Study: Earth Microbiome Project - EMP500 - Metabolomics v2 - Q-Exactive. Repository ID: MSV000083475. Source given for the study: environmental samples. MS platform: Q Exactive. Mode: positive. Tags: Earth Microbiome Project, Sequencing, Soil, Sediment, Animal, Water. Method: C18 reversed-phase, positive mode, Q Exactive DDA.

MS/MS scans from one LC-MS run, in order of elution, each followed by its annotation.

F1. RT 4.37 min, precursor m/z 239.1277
105.0699 (12, C8H9+ (loss of C5H10O4)), 119.0854 (14, C9H11+ (loss of C4H8O4)), 133.1011 (31, C10H13+ (loss of C3H6O4)), 137.0960 (25, C9H13O+ (loss of C4H6O3)), 143.0854 (9), 151.0754 (12, C9H11O2+ (loss of C4H8O2)), 151.1119 (18, C10H15O+ (loss of C3H4O3)), 153.0546 (38), 161.0960 (41, C11H13O+ (loss of C2H6O3)), 165.0909 (17, C10H13O2+ (loss of C3H6O2)), 165.1273 (16, C11H17O+ (loss of C2H2O3)), 179.1066 (42, C11H15O2+ (loss of C2H4O2)), 189.0909 (18, C12H13O2+ (loss of CH6O2)), 193.1222 (35, C12H17O2+ (loss of CH2O2)), 195.1383 (9), 207.1013 (11, C12H15O3+ (loss of CH4O)), 221.1171 (31, C13H17O3+ (loss of H2O)), 239.1278 (100, C13H19O4+ (precursor))
Interpretation: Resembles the [M+H]+ spectrum of Methyl jasmonate (CCC=CCC1C(=O)CCC1CC(=O)OC, m/z 225.1485); the precursor differs by +O -H2. Likely C13H18O4, observed as [M+H]+. The formula is firmer than the structure.

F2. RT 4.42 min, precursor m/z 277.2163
67.0546 (27, C5H7+), 70.0654 (39), 79.0544 (24, C6H7+ (loss of C12H22O2)), 81.0700 (35, C6H9+ (loss of C12H20O2)), 91.0542 (15, C7H7+ (loss of C11H22O2)), 93.0699 (47, C7H9+ (loss of C11H20O2)), 95.0855 (27, C7H11+ (loss of C11H18O2)), 105.0699 (15, C8H9+ (loss of C10H20O2)), 107.0855 (34, C8H11+ (loss of C10H18O2)), 109.1012 (16, C8H13+ (loss of C10H16O2)), 112.0869 (17), 119.0855 (16, C9H11+ (loss of C9H18O2)), 121.1011 (27, C9H13+ (loss of C9H16O2)), 133.1010 (19, C10H13+ (loss of C8H16O2)), 135.1167 (33, C10H15+ (loss of C8H14O2)), 147.1169 (16, C11H15+ (loss of C7H14O2)), 149.1323 (21, C11H17+ (loss of C7H12O2)), 277.2161 (100, C18H29O2+ (precursor))
Interpretation: Lipid FA 18:3;O (C18H30O3, [M+H-H2O]+), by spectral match.

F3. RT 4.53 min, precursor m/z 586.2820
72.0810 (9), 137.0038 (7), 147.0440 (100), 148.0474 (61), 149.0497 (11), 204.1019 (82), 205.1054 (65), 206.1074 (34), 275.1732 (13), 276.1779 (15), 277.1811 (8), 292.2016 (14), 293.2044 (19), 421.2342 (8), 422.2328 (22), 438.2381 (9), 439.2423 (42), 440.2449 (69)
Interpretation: Unassigned.

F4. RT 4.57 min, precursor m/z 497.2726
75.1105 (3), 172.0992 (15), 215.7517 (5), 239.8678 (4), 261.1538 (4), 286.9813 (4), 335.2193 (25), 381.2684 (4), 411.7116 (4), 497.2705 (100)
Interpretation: Unknown.

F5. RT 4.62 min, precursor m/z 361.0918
152.0466 (2), 167.0338 (23, C8H7O4+ (loss of C10H10O4)), 180.0414 (2), 224.0315 (1), 269.0444 (7, C15H9O5+ (loss of C3H8O3)), 273.0751 (3, C15H13O5+ (loss of C3H4O3)), 275.0546 (1), 297.0389 (1, C16H9O6+ (loss of C2H8O2)), 301.0704 (12, C16H13O6+ (loss of C2H4O2)), 303.0496 (3, C15H11O7+ (loss of C3H6O)), 314.0419 (4, C16H10O7+•), 317.0653 (6, C16H13O7+ (loss of C2H4O)), 318.0730 (4, C16H14O7+•), 328.0569 (1), 329.0654 (20, C17H13O7+ (loss of CH4O)), 331.0447 (1), 346.0681 (25, C17H14O8+•), 361.0916 (100, C18H17O8+ (precursor))
Interpretation: Ion C18H17O8+, likely [M+H]+ of C18H16O8; structure open. Confidence 0.97.

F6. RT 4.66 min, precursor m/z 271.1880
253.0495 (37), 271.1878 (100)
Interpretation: Unassigned.

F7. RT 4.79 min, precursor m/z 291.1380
91.0542 (100, C7H7+), 105.0335 (3), 167.0856 (2), 171.0804 (5, C12H11O+ (loss of C8H8O)), 172.0881 (4), 185.0957 (2), 231.1167 (2), 249.1273 (37, C18H17O+ (loss of C2H2O)), 263.1428 (7, C19H19O+ (loss of CO)), 291.1376 (27, C20H19O2+ (precursor))
Interpretation: Composition C20H19O2+; not identified further. Confidence 0.96.

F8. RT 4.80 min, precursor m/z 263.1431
91.0542 (100, C7H7+ (loss of C12H12O)), 105.0700 (3), 171.0804 (7, C12H11O+ (loss of C7H8)), 172.0883 (11, C12H12O+•), 185.0957 (2), 263.1437 (16, C19H19O+ (precursor))
Interpretation: Composition C19H19O+; not identified further. Confidence 0.99.
